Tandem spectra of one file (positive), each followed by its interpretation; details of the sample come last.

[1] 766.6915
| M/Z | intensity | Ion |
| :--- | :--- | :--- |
| 55.0548 | 153 | C4H7+ |
| 57.0704 | 698 | C4H9+ |
| 67.0546 | 357 | C5H7+ |
| 69.0703 | 354 | C5H9+ |
| 71.0859 | 492 | C5H11+ |
| 79.0545 | 83 | C6H7+ |
| 81.0701 | 657 | C6H9+ |
| 83.0857 | 367 | C6H11+ |
| 85.1013 | 359 | C6H13+ |
| 86.0966 | 101 | C5H12N+ |
| 93.0700 | 131 | C7H9+ |
| 95.0856 | 1000 | C7H11+ |
| 96.0890 | 85 |  |
| 97.1013 | 219 | C7H13+ |
| 107.0857 | 91 | C8H11+ |
| 109.1013 | 455 | C8H13+ |
| 111.1168 | 89 | C8H15+ |
| 120.9662 | 570 |  |
| 121.1012 | 166 | C9H13+ |
| 123.1169 | 191 | C9H15+ |
| 135.1170 | 106 | C10H15+ |
| 137.1327 | 73 | C10H17+ |
| 164.0085 | 526 |  |
| 184.0734 | 693 | C9H12O4+• |
| 467.4098 | 409 | C29H55O4+ |
| 468.4140 | 172 |  |
| 521.4559 | 81 | C33H61O4+ |
| 549.4901 | 72 | C35H65O4+ |
Result: Precursor ion composition C47H92NO6+; no structure assigned. It comes off at 413 s.

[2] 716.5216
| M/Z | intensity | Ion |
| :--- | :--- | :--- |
| 55.0548 | 71 | C4H7+ |
| 57.0704 | 290 | C4H9+ |
| 67.0546 | 361 | C5H7+ |
| 69.0703 | 162 | C5H9+ |
| 71.0859 | 221 | C5H11+ |
| 79.0545 | 46 | C6H7+ |
| 81.0701 | 489 | C6H9+ |
| 83.0858 | 198 | C6H11+ |
| 85.1014 | 143 | C6H13+ |
| 86.0965 | 90 | C5H12N+ |
| 93.0701 | 111 | C7H9+ |
| 95.0857 | 465 | C7H11+ |
| 97.1012 | 155 | C7H13+ |
| 107.0856 | 98 | C8H11+ |
| 109.1012 | 233 | C8H13+ |
| 121.1014 | 77 | C9H13+ |
| 123.1170 | 108 | C9H15+ |
| 137.1325 | 44 | C10H17+ |
| 184.0735 | 1000 | C5H15NO4P+ |
| 216.0267 | 51 | C4H11NO7P+ |
| 239.2372 | 52 | C16H31O+ |
| 252.8956 | 43 |  |
| 380.3026 | 44 |  |
| 575.5042 | 291 | C37H67O4+ |
| 576.5084 | 83 |  |
| 613.4934 | 49 |  |
| 630.3289 | 44 |  |
| 684.5200 | 47 |  |
Result: The ion is C39H75NO8P+. It comes off at 423 s.

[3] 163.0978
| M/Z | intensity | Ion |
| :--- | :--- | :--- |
| 54.0344 | 453 | C3H4N+ |
| 81.0449 | 491 | C4H5N2+ (C4H6N2 lost) |
| 82.0527 | 1000 |  |
| 83.0242 | 148 |  |
| 83.0561 | 42 |  |
| 98.0714 | 48 | C4H8N3+ (C4H3N lost) |
| 121.0635 | 80 |  |
| 122.0713 | 334 | C6H8N3+ (C2H3N lost) |
| 123.0791 | 798 | C6H9N3+• |
| 124.0506 | 44 |  |
| 124.0825 | 62 |  |
| 124.0871 | 68 | C6H10N3+ (C2HN lost) |
| 136.0872 | 56 | C7H10N3+ (HCN lost) |
| 140.0819 | 153 |  |
| 163.0980 | 362 | C8H11N4+ precursor |
Result: The ion is C8H11N4+. It comes off at 443 s.

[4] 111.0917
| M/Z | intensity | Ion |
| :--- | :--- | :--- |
| 54.0344 | 23 | C3H4N+ (C3H7N lost) |
| 56.0500 | 25 | C3H6N+ (C3H5N lost) |
| 58.0531 | 47 |  |
| 59.0609 | 15 | C2H7N2+ (C4H4 lost) |
| 68.0499 | 43 | C4H6N+ (C2H5N lost) |
| 69.0451 | 116 | C3H5N2+ (C3H6 lost) |
| 70.0404 | 42 |  |
| 70.0655 | 204 | C4H8N+ (C2H3N lost) |
| 71.0607 | 159 | C3H7N2+ (C3H4 lost) |
| 81.0449 | 19 | C4H5N2+ (C2H6 lost) |
| 83.0493 | 10 |  |
| 83.0606 | 44 | C4H7N2+ (C2H4 lost) |
| 85.0762 | 35 | C4H9N2+ (C2H2 lost) |
| 94.0653 | 9 | C6H8N+ (NH3 lost) |
| 95.0604 | 59 | C5H7N2+ (CH4 lost) |
| 96.0557 | 10 |  |
| 111.0918 | 1000 | C6H11N2+ precursor |
Result: The ion is C6H11N2+. It comes off at 441 s.

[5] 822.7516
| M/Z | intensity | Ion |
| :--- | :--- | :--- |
| 55.0548 | 186 | C4H7+ |
| 57.0704 | 767 | C4H9+ |
| 67.0546 | 433 | C5H7+ |
| 69.0702 | 458 | C5H9+ |
| 71.0859 | 572 | C5H11+ |
| 81.0701 | 671 | C6H9+ |
| 82.0733 | 85 |  |
| 83.0857 | 498 | C6H11+ |
| 85.1013 | 414 | C6H13+ |
| 86.1047 | 76 |  |
| 91.8925 | 94 |  |
| 93.0700 | 85 | C7H9+ |
| 95.0856 | 1000 | C7H11+ |
| 96.0890 | 135 |  |
| 97.1013 | 331 | C7H13+ |
| 109.1012 | 653 | C8H13+ |
| 111.1170 | 103 | C8H15+ |
| 121.1012 | 180 | C9H13+ |
| 123.1169 | 248 | C9H15+ |
| 124.1203 | 77 |  |
| 135.1167 | 138 | C10H15+ |
| 137.1325 | 77 | C10H17+ |
| 521.4537 | 82 |  |
| 522.4587 | 130 |  |
| 523.4720 | 285 | C33H63O4+ |
| 524.4767 | 143 |  |
| 549.4872 | 101 | C35H65O4+ |
| 577.5193 | 91 | C37H69O4+ |
Result: Level 3: TG 48:1 | C51H96O6 | [M+NH4]+. Sum composition; the individual chains are not resolved. It comes off at 444 s.

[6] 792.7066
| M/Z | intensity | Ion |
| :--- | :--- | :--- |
| 55.0548 | 153 | C4H7+ |
| 57.0704 | 574 | C4H9+ |
| 67.0546 | 468 | C5H7+ |
| 69.0703 | 328 | C5H9+ |
| 71.0859 | 461 | C5H11+ |
| 79.0544 | 110 | C6H7+ |
| 81.0701 | 775 | C6H9+ |
| 83.0857 | 455 | C6H11+ |
| 85.1013 | 373 | C6H13+ |
| 93.0700 | 90 | C7H9+ |
| 95.0856 | 1000 | C7H11+ |
| 97.1012 | 257 | C7H13+ |
| 107.0856 | 100 | C8H11+ |
| 109.1013 | 634 | C8H13+ |
| 111.1170 | 95 | C8H15+ |
| 121.1013 | 202 | C9H13+ |
| 123.1170 | 265 | C9H15+ |
| 135.1168 | 139 | C10H15+ |
| 137.1327 | 102 | C10H17+ |
| 183.1743 | 107 | C12H23O+ |
| 184.0734 | 316 |  |
| 185.0772 | 84 |  |
| 263.2372 | 78 | C18H31O+ |
| 493.4235 | 143 |  |
| 494.4283 | 87 |  |
| 495.4411 | 288 | C31H59O4+ |
| 496.4444 | 96 |  |
| 519.4410 | 90 | C33H59O4+ |
Result: Lipid: TG 46:2 (C49H90O6, [M+NH4]+). Only the total of carbons and double bonds is known. It comes off at 420 s.

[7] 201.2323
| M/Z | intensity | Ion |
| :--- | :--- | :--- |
| 73.0287 | 234 |  |
| 86.0965 | 41 | C5H12N+ |
| 128.1434 | 1000 | C8H18N+ (C4H11N lost) |
| 129.1468 | 87 |  |
| 130.0863 | 170 |  |
| 161.0822 | 149 |  |
| 179.0927 | 56 |  |
| 201.2323 | 58 | C12H29N2+ precursor |
Result: Ion C12H29N2+, likely [M+H]+ of C12H28N2; structure open. It comes off at 448 s.
Candidates for C12H28N2 [M+H]+, with the chance of each: N,N,N',N'-tetraethylbutane-1,4-diamine, CCN(CC)CCCCN(CC)CC (0.41); something else (0.59)

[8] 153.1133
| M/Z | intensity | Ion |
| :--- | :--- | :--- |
| 58.0656 | 84 | C3H8N+ (C4H5N3 lost) |
| 59.0609 | 61 | C2H7N2+ (C5H6N2 lost) |
| 68.0499 | 62 | C4H6N+ (C3H7N3 lost) |
| 69.0452 | 91 | C3H5N2+ (C4H8N2 lost) |
| 70.0655 | 177 | C4H8N+ (C3H5N3 lost) |
| 71.0607 | 126 | C3H7N2+ (C4H6N2 lost) |
| 72.0447 | 111 |  |
| 72.0810 | 40 | C4H10N+ (C3H3N3 lost) |
| 85.0398 | 51 |  |
| 85.0762 | 142 | C4H9N2+ (C3H4N2 lost) |
| 95.0606 | 194 | C5H7N2+ (C2H6N2 lost) |
| 108.0447 | 229 |  |
| 109.0762 | 106 | C6H9N2+ (CH4N2 lost) |
| 110.0713 | 249 | C5H8N3+ (C2H5N lost) |
| 111.0665 | 84 | C4H7N4+ (C3H6 lost) |
| 111.0796 | 74 |  |
| 111.0917 | 286 | C6H11N2+ (CH2N2 lost) |
| 112.0506 | 176 |  |
| 112.0870 | 1000 | C5H10N3+ (C2H3N lost) |
| 113.0903 | 50 |  |
| 125.0711 | 222 |  |
| 126.0551 | 187 |  |
| 126.1025 | 54 | C6H12N3+ (HCN lost) |
| 135.0916 | 46 |  |
| 136.0871 | 246 | C7H10N3+ (NH3 lost) |
| 138.0664 | 53 |  |
| 153.1137 | 538 | C7H13N4+ precursor |
Result: The ion is C7H13N4+. It comes off at 433 s.

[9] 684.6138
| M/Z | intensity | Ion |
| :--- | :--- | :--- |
| 55.0548 | 85 | C4H7+ |
| 57.0704 | 884 | C4H9+ |
| 67.0546 | 204 | C5H7+ |
| 69.0703 | 186 | C5H9+ |
| 71.0859 | 605 | C5H11+ |
| 81.0701 | 463 | C6H9+ |
| 83.0857 | 225 | C6H11+ |
| 85.1014 | 445 | C6H13+ |
| 91.8901 | 52 |  |
| 91.8930 | 52 |  |
| 95.0856 | 1000 | C7H11+ |
| 96.0889 | 53 |  |
| 97.1013 | 137 | C7H13+ |
| 109.1012 | 517 | C8H13+ |
| 111.1168 | 48 | C8H15+ |
| 123.1169 | 162 | C9H15+ |
| 137.1325 | 60 | C10H17+ |
| 155.1435 | 51 | C10H19O+ |
| 183.1745 | 112 | C12H23O+ |
| 211.2058 | 48 | C14H27O+ |
| 411.3468 | 104 | C25H47O4+ |
| 439.3788 | 295 | C27H51O4+ |
| 440.3815 | 93 |  |
| 467.4096 | 379 | C29H55O4+ |
| 468.4129 | 80 |  |
| 495.4418 | 95 | C31H59O4+ |
Result: Lipid: TG 38:0 (C41H78O6, [M+NH4]+). It comes off at 453 s.

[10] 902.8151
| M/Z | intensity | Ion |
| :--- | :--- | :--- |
| 55.0548 | 253 | C4H7+ |
| 57.0704 | 234 | C4H9+ |
| 67.0546 | 542 | C5H7+ |
| 69.0702 | 457 | C5H9+ |
| 71.0859 | 219 | C5H11+ |
| 79.0545 | 153 | C6H7+ |
| 81.0701 | 945 | C6H9+ |
| 82.0735 | 107 |  |
| 83.0857 | 617 | C6H11+ |
| 85.1014 | 137 | C6H13+ |
| 91.8900 | 105 |  |
| 91.8927 | 107 |  |
| 93.0700 | 288 | C7H9+ |
| 95.0856 | 1000 | C7H11+ |
| 96.0888 | 70 |  |
| 97.1013 | 355 | C7H13+ |
| 107.0856 | 128 | C8H11+ |
| 109.1012 | 414 | C8H13+ |
| 111.1168 | 147 | C8H15+ |
| 121.1013 | 395 | C9H13+ |
| 123.1170 | 123 | C9H15+ |
| 135.1169 | 292 | C10H15+ |
| 137.1325 | 75 | C10H17+ |
| 149.1327 | 135 | C11H17+ |
| 177.1640 | 77 | C13H21+ |
| 265.2527 | 116 | C18H33O+ |
| 603.5344 | 205 | C39H71O4+ |
| 604.5379 | 121 |  |
Result: Level 3: TG 54:3 | C57H104O6 | [M+NH4]+. It comes off at 440 s.

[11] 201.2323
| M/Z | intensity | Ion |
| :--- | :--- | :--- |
| 73.0287 | 160 |  |
| 86.0966 | 80 | C5H12N+ |
| 114.1153 | 50 |  |
| 128.1434 | 1000 | C8H18N+ (C4H11N lost) |
| 129.1466 | 98 |  |
| 130.0863 | 119 |  |
| 161.0823 | 43 |  |
| 201.2327 | 51 | C12H29N2+ precursor |
Result: Ion C12H29N2+, likely [M+H]+ of C12H28N2; structure open. It comes off at 425 s.
Candidates for C12H28N2 [M+H]+, with the chance of each: N,N,N',N'-tetraethylbutane-1,4-diamine, CCN(CC)CCCCN(CC)CC (0.41); something else (0.59)

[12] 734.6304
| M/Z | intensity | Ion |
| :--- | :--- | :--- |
| 57.0704 | 117 | C4H9+ |
| 67.0546 | 56 | C5H7+ |
| 71.0859 | 86 | C5H11+ |
| 81.0702 | 117 | C6H9+ |
| 83.0856 | 52 | C6H11+ |
| 85.1013 | 46 | C6H13+ |
| 86.0966 | 85 |  |
| 95.0856 | 168 | C7H11+ |
| 109.1014 | 91 | C8H13+ |
| 184.0734 | 1000 |  |
| 185.0769 | 48 |  |
| 261.2216 | 43 | C18H29O+ |
| 439.3790 | 237 | C27H51O4+ |
| 440.3815 | 47 |  |
| 517.4247 | 48 | C33H57O4+ |
| 519.4404 | 44 | C33H59O4+ |
Result: triacylglycerol; TG 42:3; C45H80O6; [M+NH4]+. It comes off at 441 s.

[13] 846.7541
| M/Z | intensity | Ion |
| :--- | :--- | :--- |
| 55.0548 | 260 | C4H7+ |
| 57.0704 | 544 | C4H9+ |
| 67.0546 | 621 | C5H7+ |
| 69.0703 | 489 | C5H9+ |
| 71.0859 | 378 | C5H11+ |
| 79.0545 | 137 | C6H7+ |
| 81.0701 | 1000 | C6H9+ |
| 83.0858 | 384 | C6H11+ |
| 85.1014 | 246 | C6H13+ |
| 93.0701 | 220 | C7H9+ |
| 95.0857 | 983 | C7H11+ |
| 96.0890 | 63 |  |
| 97.1013 | 306 | C7H13+ |
| 105.0700 | 68 | C8H9+ |
| 107.0857 | 166 | C8H11+ |
| 109.1013 | 581 | C8H13+ |
| 111.1169 | 113 | C8H15+ |
| 121.1013 | 285 | C9H13+ |
| 123.1169 | 190 | C9H15+ |
| 133.1013 | 60 | C10H13+ |
| 135.1170 | 196 | C10H15+ |
| 137.1327 | 96 | C10H17+ |
| 149.1326 | 128 | C11H17+ |
| 263.2373 | 59 | C18H31O+ |
| 265.2527 | 62 | C18H33O+ |
| 547.4718 | 109 | C35H63O4+ |
| 548.4753 | 65 |  |
| 549.4880 | 186 | C35H65O4+ |
Result: Ion C53H100NO6+, likely [M+NH4]+ of C53H96O6; structure open. Likely class: Glycerolipids. It comes off at 435 s.

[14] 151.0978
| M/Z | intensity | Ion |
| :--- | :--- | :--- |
| 58.0657 | 120 | C3H8N+ (C4H3N3 lost) |
| 59.0734 | 119 |  |
| 67.0295 | 113 | C3H3N2+ (C4H8N2 lost) |
| 68.0499 | 72 | C4H6N+ (C3H5N3 lost) |
| 69.0451 | 347 | C3H5N2+ (C4H6N2 lost) |
| 70.0656 | 88 | C4H8N+ (C3H3N3 lost) |
| 82.0653 | 70 | C5H8N+ (C2H3N3 lost) |
| 83.0606 | 155 | C4H7N2+ (C3H4N2 lost) |
| 91.8919 | 197 |  |
| 95.0605 | 111 | C5H7N2+ (C2H4N2 lost) |
| 107.0604 | 98 | C6H7N2+ (CH4N2 lost) |
| 108.0446 | 95 |  |
| 109.0762 | 277 | C6H9N2+ (CH2N2 lost) |
| 110.0714 | 786 | C5H8N3+ (C2H3N lost) |
| 110.0839 | 100 |  |
| 111.0554 | 76 |  |
| 111.0667 | 134 | C4H7N4+ (C3H4 lost) |
| 111.0792 | 823 |  |
| 111.0918 | 158 | C6H11N2+ (CN2 lost) |
| 112.0506 | 197 |  |
| 112.0869 | 278 | C5H10N3+ (C2HN lost) |
| 122.0713 | 176 | C6H8N3+ (CH3N lost) |
| 124.0870 | 206 | C6H10N3+ (HCN lost) |
| 125.0711 | 130 |  |
| 134.0713 | 174 | C7H8N3+ (NH3 lost) |
| 135.0552 | 79 |  |
| 136.0871 | 77 |  |
| 151.0980 | 1000 | C7H11N4+ precursor |
Result: The ion is C7H11N4+. It comes off at 441 s.

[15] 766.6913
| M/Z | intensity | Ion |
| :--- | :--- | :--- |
| 55.0548 | 102 | C4H7+ |
| 57.0704 | 779 | C4H9+ |
| 67.0546 | 378 | C5H7+ |
| 69.0703 | 298 | C5H9+ |
| 71.0859 | 599 | C5H11+ |
| 81.0701 | 641 | C6H9+ |
| 83.0857 | 431 | C6H11+ |
| 85.1014 | 372 | C6H13+ |
| 91.8920 | 72 |  |
| 93.0700 | 109 | C7H9+ |
| 95.0856 | 1000 | C7H11+ |
| 96.0889 | 96 |  |
| 97.1014 | 226 | C7H13+ |
| 109.1013 | 504 | C8H13+ |
| 111.1169 | 88 | C8H15+ |
| 120.9662 | 95 |  |
| 121.1014 | 134 | C9H13+ |
| 123.1169 | 170 | C9H15+ |
| 135.1169 | 139 | C10H15+ |
| 137.1325 | 83 | C10H17+ |
| 155.1434 | 95 | C10H19O+ |
| 183.1746 | 100 | C12H23O+ |
| 184.0735 | 79 |  |
| 265.2529 | 67 | C18H33O+ |
| 467.4102 | 380 | C29H55O4+ |
| 468.4145 | 96 |  |
| 493.4265 | 69 | C31H57O4+ |
| 521.4555 | 74 | C33H61O4+ |
Result: [M+NH4]+ of TG 44:1, C47H88O6 (rule-based lipid annotation). Only the total of carbons and double bonds is known. It comes off at 435 s.

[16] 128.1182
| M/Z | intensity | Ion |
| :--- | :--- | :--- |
| 59.0609 | 173 | C2H7N2+ (C4H7N lost) |
| 60.0449 | 84 |  |
| 70.0655 | 392 | C4H8N+ (C2H6N2 lost) |
| 83.0606 | 66 | C4H7N2+ (C2H7N lost) |
| 85.0762 | 225 | C4H9N2+ (C2H5N lost) |
| 111.0918 | 1000 | C6H11N2+ (NH3 lost) |
| 112.0951 | 65 |  |
| 128.1183 | 133 | C6H14N3+ precursor |
Result: The ion is C6H14N3+. It comes off at 451 s.
Candidates for C6H13N3 [M+H]+, with the chance of each: 2-(2-methyl-4,5-dihydroimidazol-1-yl)ethanamine, CC1=NCCN1CCN (0.10); something else (0.90)

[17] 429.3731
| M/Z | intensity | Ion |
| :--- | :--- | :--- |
| 57.0704 | 54 | C4H9+ |
| 71.0859 | 42 | C5H11+ |
| 85.1013 | 49 | C6H13+ |
| 149.0960 | 43 | C10H13O+ |
| 163.1117 | 110 | C11H15O+ |
| 164.0833 | 221 | C10H12O2+• |
| 165.0912 | 1000 | C10H13O2+ |
| 166.0945 | 74 |  |
| 177.0912 | 65 | C11H13O2+ |
| 191.1065 | 60 | C12H15O2+ |
| 205.1226 | 126 | C13H17O2+ |
| 429.3725 | 149 | C29H49O2+ precursor |
Result: The ion is C29H49O2+. It comes off at 447 s.
Candidates for C29H48O2 [M+H]+, with the chance of each: Cc1c(C)c2c(c(C)c1O)CCC(C)(C=CCC(C)CCCC(C)CCCC(C)C)O2 (0.26); something else (0.74)

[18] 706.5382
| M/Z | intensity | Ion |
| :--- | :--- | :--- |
| 86.0966 | 124 | C5H12N+ |
| 124.9999 | 68 | C2H6O4P+ |
| 184.0735 | 1000 | C5H15NO4P+ |
| 185.0769 | 140 |  |
| 186.0778 | 59 |  |
Result: phosphatidylcholine; PC 30:0; C38H76NO8P; [M+H]+. Sum composition; the individual chains are not resolved. It comes off at 424 s.

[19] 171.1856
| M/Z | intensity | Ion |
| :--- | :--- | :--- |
| 72.0811 | 108 | C4H10N+ (C6H13N lost) |
| 86.0966 | 78 | C5H12N+ (C5H11N lost) |
| 100.1121 | 1000 | C6H14N+ (C4H9N lost) |
| 101.1155 | 73 |  |
| 128.1434 | 104 | C8H18N+ (C2H5N lost) |
| 171.1854 | 55 | C10H23N2+ precursor |
Result: The ion is C10H23N2+. It comes off at 452 s.

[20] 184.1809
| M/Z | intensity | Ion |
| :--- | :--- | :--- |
| 56.0501 | 49 | C3H6N+ |
| 59.0609 | 42 | C2H7N2+ |
| 70.0655 | 137 | C4H8N+ |
| 72.0811 | 910 | C4H10N+ |
| 96.0809 | 159 | C6H10N+ (C4H12N2 lost) |
| 97.0760 | 110 | C5H9N2+ (C5H13N lost) |
| 98.0965 | 138 | C6H12N+ (C4H10N2 lost) |
| 113.1074 | 1000 | C6H13N2+ (C4H9N lost) |
| 114.0915 | 281 |  |
| 114.1106 | 60 |  |
| 114.9564 | 76 |  |
| 115.1230 | 71 | C6H15N2+ (C4H7N lost) |
| 115.9642 | 76 |  |
| 116.9721 | 88 |  |
| 117.9798 | 95 |  |
| 126.0551 | 60 |  |
| 138.1028 | 79 |  |
| 139.1229 | 60 | C8H15N2+ (C2H7N lost) |
| 141.1387 | 393 | C8H17N2+ (C2H5N lost) |
| 142.1227 | 67 |  |
| 149.0710 | 45 |  |
| 167.0817 | 73 |  |
| 184.1809 | 98 | C10H22N3+ precursor |
Result: The ion is C10H22N3+. It comes off at 436 s.

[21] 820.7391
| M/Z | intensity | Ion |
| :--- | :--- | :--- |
| 55.0548 | 205 | C4H7+ |
| 57.0704 | 525 | C4H9+ |
| 67.0546 | 460 | C5H7+ |
| 69.0703 | 351 | C5H9+ |
| 71.0859 | 422 | C5H11+ |
| 73.0471 | 84 |  |
| 79.0544 | 120 | C6H7+ |
| 81.0701 | 752 | C6H9+ |
| 82.0733 | 77 |  |
| 83.0857 | 349 | C6H11+ |
| 85.1014 | 302 | C6H13+ |
| 91.0575 | 112 |  |
| 93.0700 | 192 | C7H9+ |
| 95.0856 | 1000 | C7H11+ |
| 96.0891 | 106 |  |
| 97.1013 | 294 | C7H13+ |
| 107.0856 | 128 | C8H11+ |
| 109.1013 | 502 | C8H13+ |
| 111.1169 | 112 | C8H15+ |
| 121.1012 | 211 | C9H13+ |
| 123.1167 | 184 | C9H15+ |
| 135.1170 | 107 | C10H15+ |
| 149.1328 | 85 | C11H17+ |
| 184.0730 | 111 |  |
| 519.4403 | 84 | C33H59O4+ |
| 521.4557 | 263 | C33H61O4+ |
| 523.4713 | 278 | C33H63O4+ |
| 575.5043 | 67 | C37H67O4+ |
Result: Level 3: TG 48:2 | C51H94O6 | [M+NH4]+. Only the total of carbons and double bonds is known. It comes off at 421 s.

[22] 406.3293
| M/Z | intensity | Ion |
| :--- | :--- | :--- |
| 57.0704 | 49 | C4H9+ |
| 66.8800 | 33 |  |
| 81.0188 | 60 |  |
| 89.0598 | 158 |  |
| 91.8913 | 152 |  |
| 130.0256 | 43 |  |
| 133.0861 | 113 |  |
| 136.9102 | 39 |  |
| 141.0803 | 52 |  |
| 195.1229 | 207 |  |
| 221.1900 | 44 | C15H25O+ |
| 224.0048 | 49 |  |
| 234.8155 | 46 |  |
| 250.1777 | 101 | C13H25NNaO2+ |
| 250.2772 | 43 |  |
| 283.2643 | 54 | C18H35O2+ |
| 321.3363 | 51 |  |
| 360.3240 | 776 | C22H43NNaO+ (CH2O2 lost) |
| 361.3274 | 193 |  |
| 406.3293 | 1000 | C23H45NNaO3+ precursor |
Result: Ion C23H45NNaO3+, likely [M+Na]+ of C23H45NO3; structure open. Another ion of the same compound would help confirm this. It comes off at 407 s.

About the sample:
Species: Homo sapiens
Instrument: Q Exactive
Study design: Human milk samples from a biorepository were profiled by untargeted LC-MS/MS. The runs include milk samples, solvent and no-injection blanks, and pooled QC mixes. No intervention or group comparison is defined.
Material: human milk
